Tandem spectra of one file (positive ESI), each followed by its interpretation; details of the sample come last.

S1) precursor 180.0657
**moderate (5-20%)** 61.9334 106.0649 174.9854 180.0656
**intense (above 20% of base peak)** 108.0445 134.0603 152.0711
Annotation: Ion formula C9H10NO3+; adduct and structure open. Observed at 75 s.
Peak formulas, by exact mass: 180.0656 = precursor; 152.0711 = C8H10NO2+ loss of CO; 134.0603 = C8H8NO+ loss of CH2O2; 108.0445 = C6H6NO+ loss of C3H4O2; 106.0649 = C7H8N+ loss of C2H2O3
Structure candidates, most likely first: 2-[2-formyl-5-(hydroxymethyl)pyrrol-1-yl]propanoic acid, CC(C(=O)O)n1c(C=O)ccc1CO as [M+H-H2O]+ (in silico) 17%; CC1C(=O)OCc2ccc(C=O)n21 as [M+H]+ 4%; other 79%

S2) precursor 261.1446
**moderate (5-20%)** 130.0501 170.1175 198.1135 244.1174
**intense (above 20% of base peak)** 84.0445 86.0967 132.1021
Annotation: Putatively gamma-Glutamylleucine (C11H20N2O5, [M+H]+): CC(C)CC(N=C(O)CCC(N)C(=O)O)C(=O)O Isomers are not excluded. Compound class: Carboxylic acids and derivatives. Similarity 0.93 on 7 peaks. Observed at 55 s.
Peak formulas, by exact mass: 244.1174 = C11H18NO5+ loss of NH3; 198.1135 = C10H16NO3+ loss of CH5NO2; 170.1175 = C9H16NO2+ loss of C2H5NO3; 132.1021 = C6H14NO2+; 130.0501 = C5H8NO3+; 86.0967 = C5H12N+; 84.0445 = C4H6NO+

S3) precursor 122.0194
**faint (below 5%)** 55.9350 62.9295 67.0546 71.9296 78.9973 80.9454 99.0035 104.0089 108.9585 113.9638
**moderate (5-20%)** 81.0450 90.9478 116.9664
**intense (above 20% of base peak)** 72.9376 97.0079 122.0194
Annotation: Not annotated. Observed at 46 s.

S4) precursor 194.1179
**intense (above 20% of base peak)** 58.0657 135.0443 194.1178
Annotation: Likely formula C11H15NO2 ([M+H]+, ion C11H16NO2+). Observed at 66 s.
Peak formulas, by exact mass: 194.1178 = precursor; 135.0443 = C8H7O2+ loss of C3H9N; 58.0657 = C3H8N+
Structure candidates for C11H15NO2 [M+H]+, most likely first: 1,3-Benzodioxolylbutanamine, CCC(N)Cc1ccc2c(c1)OCO2 21%; 3-[[ethyl(methyl)amino]methyl]benzoic acid, CCN(C)Cc1cccc(C(=O)O)c1 4%; CNC(C)Cc1cccc(C(=O)O)c1 (in silico) 3%; other 72%

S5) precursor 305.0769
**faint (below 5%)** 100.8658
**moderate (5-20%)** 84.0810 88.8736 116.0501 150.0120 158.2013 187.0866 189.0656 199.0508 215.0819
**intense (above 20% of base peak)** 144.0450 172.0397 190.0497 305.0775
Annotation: Likely formula C14H12N2O6 ([M+H]+, ion C14H13N2O6+). Likely class: Carboxylic acids and derivatives. Observed at 37 s.
Peak formulas, by exact mass: 305.0775 = precursor; 215.0819 = C12H11N2O2+ loss of C2H2O4; 199.0508 = C11H7N2O2+; 190.0497 = C10H8NO3+; 189.0656 = C10H9N2O2+; 187.0866 = C11H11N2O+; 172.0397 = C10H6NO2+; 144.0450 = C9H6NO+; 116.0501 = C8H6N+
Structure candidates for C14H12N2O6 [M+H]+, most likely first: 2-(2-oxo-1,2-dihydroquinoline-4-carboxamido)succinic acid, O=C(O)CC(NC(=O)c1cc(O)nc2ccccc12)C(=O)O 25%; other 75%

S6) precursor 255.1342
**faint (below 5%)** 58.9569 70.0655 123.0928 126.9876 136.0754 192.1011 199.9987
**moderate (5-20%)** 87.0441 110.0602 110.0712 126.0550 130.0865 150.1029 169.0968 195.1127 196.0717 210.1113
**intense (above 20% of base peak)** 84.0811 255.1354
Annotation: Likely formula C12H18N2O4 ([M+H]+, ion C12H19N2O4+). Likely class: Carboxylic acids and derivatives. Observed at 30 s.
Peak formulas, by exact mass: 255.1354 = precursor; 195.1127 = C10H15N2O2+ loss of C2H4O2; 169.0968 = C8H13N2O2+ loss of C4H6O2; 136.0754 = C8H10NO+; 130.0865 = C6H12NO2+; 126.0550 = C6H8NO2+; 123.0928 = C7H11N2+; 110.0602 = C6H8NO+; 87.0441 = C4H7O2+; 84.0811 = C5H10N+; 70.0655 = C4H8N+
Structure candidates for C12H18N2O4 [M+H]+, most likely first: Pyridosine, Cc1cc(=O)c(O)cn1CCCCC(N)C(=O)O 25%; Furosine, NC(CCCCNCC(=O)c1ccco1)C(=O)O 7%; Cc1c(O)c(=O)ccn1CCCCC(N)C(=O)O 4%; other 64%

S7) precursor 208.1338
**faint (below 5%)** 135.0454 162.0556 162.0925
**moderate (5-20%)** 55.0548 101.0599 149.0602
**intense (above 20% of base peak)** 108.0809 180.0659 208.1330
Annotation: Ion formula C12H18NO2+; adduct and structure open. Observed at 33 s.
Peak formulas, by exact mass: 208.1330 = precursor; 162.0925 = C10H12NO+ loss of C2H6O; 149.0602 = C9H9O2+ loss of C3H9N; 108.0809 = C7H10N+; 101.0599 = C5H9O2+; 55.0548 = C4H7+

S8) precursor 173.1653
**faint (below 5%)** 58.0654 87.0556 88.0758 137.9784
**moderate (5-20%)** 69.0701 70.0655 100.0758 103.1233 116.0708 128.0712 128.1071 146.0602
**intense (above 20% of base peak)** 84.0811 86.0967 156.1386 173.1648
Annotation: Likely formula C9H20N2O ([M+H]+, ion C9H21N2O+). Likely class: Carboximidic acids and derivatives. Observed at 30 s.
Peak formulas, by exact mass: 173.1648 = precursor; 156.1386 = C9H18NO+ loss of NH3; 128.1071 = C7H14NO+ loss of C2H7N; 103.1233 = C5H15N2+ loss of C4H6O; 100.0758 = C5H10NO+ loss of C4H11N; 88.0758 = C4H10NO+ loss of C5H11N; 87.0556 = C3H7N2O+ loss of C6H14; 86.0967 = C5H12N+ loss of C4H9NO; 84.0811 = C5H10N+ loss of C4H11NO; 70.0655 = C4H8N+; 69.0701 = C5H9+; 58.0654 = C3H8N+

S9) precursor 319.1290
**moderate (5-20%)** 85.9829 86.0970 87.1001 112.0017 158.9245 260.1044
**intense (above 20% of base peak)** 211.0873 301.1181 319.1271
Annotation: Not annotated. Observed at 38 s.

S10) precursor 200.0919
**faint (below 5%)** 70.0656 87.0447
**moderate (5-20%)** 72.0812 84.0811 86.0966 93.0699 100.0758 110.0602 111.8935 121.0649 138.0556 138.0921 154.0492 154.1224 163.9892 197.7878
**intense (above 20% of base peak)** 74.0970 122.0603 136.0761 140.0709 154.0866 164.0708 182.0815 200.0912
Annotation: Ion formula C9H14NO4+; adduct and structure open. Observed at 30 s.
Peak formulas, by exact mass: 200.0912 = precursor; 182.0815 = C9H12NO3+ loss of H2O; 164.0708 = C9H10NO2+ loss of 2 H2O; 154.0866 = C8H12NO2+ loss of CH2O2; 154.0492 = C7H8NO3+ loss of C2H6O; 140.0709 = C7H10NO2+ loss of C2H4O2; 138.0921 = C8H12NO+ loss of CH2O3; 138.0556 = C7H8NO2+ loss of C2H6O2; 136.0761 = C8H10NO+ loss of CH2O2 + H2O; 122.0603 = C7H8NO+ loss of C2H6O3; 121.0649 = C8H9O+ loss of CH5NO3; 110.0602 = C6H8NO+ loss of C3H6O3; 100.0758 = C5H10NO+; 93.0699 = C7H9+; 87.0447 = C4H7O2+; 86.0966 = C5H12N+; 84.0811 = C5H10N+; 72.0812 = C4H10N+; 70.0656 = C4H8N+

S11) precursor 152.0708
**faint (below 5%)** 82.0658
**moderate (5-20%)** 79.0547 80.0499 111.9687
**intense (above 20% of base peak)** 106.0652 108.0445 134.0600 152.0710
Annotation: Ion formula C8H10NO2+; adduct and structure open. Possibly formed in the source. Observed at 77 s.
Peak formulas, by exact mass: 152.0710 = precursor; 134.0600 = C8H8NO+ loss of H2O; 108.0445 = C6H6NO+ loss of C2H4O; 106.0652 = C7H8N+ loss of CH2O2; 82.0658 = C5H8N+ loss of C3H2O2; 80.0499 = C5H6N+ loss of C3H4O2; 79.0547 = C6H7+ loss of C2H3NO2

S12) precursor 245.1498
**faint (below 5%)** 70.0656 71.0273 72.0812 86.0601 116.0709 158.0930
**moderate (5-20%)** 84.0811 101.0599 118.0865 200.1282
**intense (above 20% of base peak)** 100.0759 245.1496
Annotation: Ion formula C11H21N2O4+; adduct and structure open. Likely class: Carboxylic acids and derivatives. Observed at 29 s.
Peak formulas, by exact mass: 245.1496 = precursor; 200.1282 = C10H18NO3+ loss of CH3NO; 118.0865 = C5H12NO2+; 116.0709 = C5H10NO2+; 101.0599 = C5H9O2+; 100.0759 = C5H10NO+; 86.0601 = C4H8NO+; 84.0811 = C5H10N+; 72.0812 = C4H10N+; 70.0656 = C4H8N+

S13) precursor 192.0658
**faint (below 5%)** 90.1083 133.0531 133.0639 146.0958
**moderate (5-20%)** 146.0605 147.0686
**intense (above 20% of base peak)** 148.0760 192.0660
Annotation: Likely formula C10H9NO3 ([M+H]+, ion C10H10NO3+). Observed at 51 s.
Peak formulas, by exact mass: 192.0660 = precursor; 148.0760 = C9H10NO+ loss of CO2; 147.0686 = C9H9NO+•; 146.0605 = C9H8NO+ loss of CH2O2; 133.0531 = C8H7NO+•

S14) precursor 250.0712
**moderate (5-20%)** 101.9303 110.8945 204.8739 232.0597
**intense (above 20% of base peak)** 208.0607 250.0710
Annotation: Likely formula C12H11NO5 ([M+H]+, ion C12H12NO5+). Observed at 34 s.
Peak formulas, by exact mass: 250.0710 = precursor; 232.0597 = C12H10NO4+ loss of H2O; 208.0607 = C10H10NO4+ loss of C2H2O
Structure candidates for C12H11NO5 [M+H]+, most likely first: N-(7-hydroxy-8-methoxy-2-oxochromen-3-yl)acetamide, COc1c(O)ccc2cc(NC(C)=O)c(=O)oc12 11%; N-(7-hydroxy-6-methoxy-2-oxochromen-3-yl)acetamide, COc1cc2cc(NC(C)=O)c(=O)oc2cc1O 5%; (7-methoxy-2-methyl-4-oxo-3,1-benzoxazin-6-yl) acetate, COc1cc2nc(C)oc(=O)c2cc1OC(C)=O 4%; other 80%

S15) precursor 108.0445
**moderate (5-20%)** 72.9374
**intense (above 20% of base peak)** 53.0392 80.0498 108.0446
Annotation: Ion formula C6H6NO+; adduct and structure open. Observed at 37 s.
Peak formulas, by exact mass: 108.0446 = precursor; 80.0498 = C5H6N+ loss of CO; 53.0392 = C4H5+ loss of C2HNO

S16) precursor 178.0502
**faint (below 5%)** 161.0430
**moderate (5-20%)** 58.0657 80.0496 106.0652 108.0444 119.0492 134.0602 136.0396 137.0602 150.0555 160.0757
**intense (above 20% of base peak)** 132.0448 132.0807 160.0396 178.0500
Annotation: Ion formula C9H8NO3+; adduct and structure open. Observed at 35 s.
Peak formulas, by exact mass: 178.0500 = precursor; 160.0396 = C9H6NO2+ loss of H2O; 150.0555 = C8H8NO2+ loss of CO; 136.0396 = C7H6NO2+ loss of C2H2O; 134.0602 = C8H8NO+ loss of CO2; 132.0448 = C8H6NO+ loss of CH2O2; 119.0492 = C8H7O+ loss of CHNO2; 108.0444 = C6H6NO+ loss of C3H2O2; 106.0652 = C7H8N+ loss of C2O3; 80.0496 = C5H6N+ loss of C4H2O3

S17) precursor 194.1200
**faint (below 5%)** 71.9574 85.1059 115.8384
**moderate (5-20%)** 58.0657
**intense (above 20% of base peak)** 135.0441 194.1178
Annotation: Unknown. Observed at 35 s.

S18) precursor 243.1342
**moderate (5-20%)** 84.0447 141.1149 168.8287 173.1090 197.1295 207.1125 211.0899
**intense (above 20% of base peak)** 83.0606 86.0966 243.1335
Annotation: Ion formula C11H19N2O4+; adduct and structure open. Likely class: Carboxylic acids and derivatives. Observed at 31 s.
Peak formulas, by exact mass: 243.1335 = precursor; 207.1125 = C11H15N2O2+ loss of 2 H2O; 197.1295 = C10H17N2O2+ loss of CH2O2; 86.0966 = C5H12N+; 84.0447 = C4H6NO+; 83.0606 = C4H7N2+
Structure candidates for C11H18N2O4 [M+H]+, most likely first: Pyroglutamylleucine, CC(C)CC(NC(=O)C1CCC(=O)N1)C(=O)O 15%; CC(C)CC1NC(=O)C(CCC(=O)O)NC1=O 5%; PyroglutamylIsoleucine, CCC(C)C(NC(=O)C1CCC(=O)N1)C(=O)O 3%; other 77%

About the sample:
Organism: Mus musculus
MS platform: Q Exactive
Study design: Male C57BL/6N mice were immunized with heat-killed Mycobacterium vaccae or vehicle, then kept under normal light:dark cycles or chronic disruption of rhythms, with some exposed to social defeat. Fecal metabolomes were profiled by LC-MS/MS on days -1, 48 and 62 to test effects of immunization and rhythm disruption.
Strain: C57BL/6N
Time: day 62
Material: feces
Method: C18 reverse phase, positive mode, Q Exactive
Latitude and longitude as deposited: 40.10 N, 107.25 W
Treatment: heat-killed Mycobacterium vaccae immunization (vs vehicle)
Social defeat: SHC
Setting: normal light:dark cycle
Dataset: ONR Primary - Stool
Tags: GNPS, stool, sleep, metabolomics
